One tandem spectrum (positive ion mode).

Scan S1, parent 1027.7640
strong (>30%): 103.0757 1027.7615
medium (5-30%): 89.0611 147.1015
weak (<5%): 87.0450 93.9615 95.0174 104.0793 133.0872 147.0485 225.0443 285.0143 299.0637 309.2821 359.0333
Unknown. Retention 633 s.

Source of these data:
Source: Homo sapiens
MS platform: Q Exactive
Study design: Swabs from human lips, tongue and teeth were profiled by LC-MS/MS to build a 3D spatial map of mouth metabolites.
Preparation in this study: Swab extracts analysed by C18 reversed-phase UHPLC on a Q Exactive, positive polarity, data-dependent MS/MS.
Method: C18 RP-UHPLC, Q Exactive, positive mode
Material: mouth swab
Project: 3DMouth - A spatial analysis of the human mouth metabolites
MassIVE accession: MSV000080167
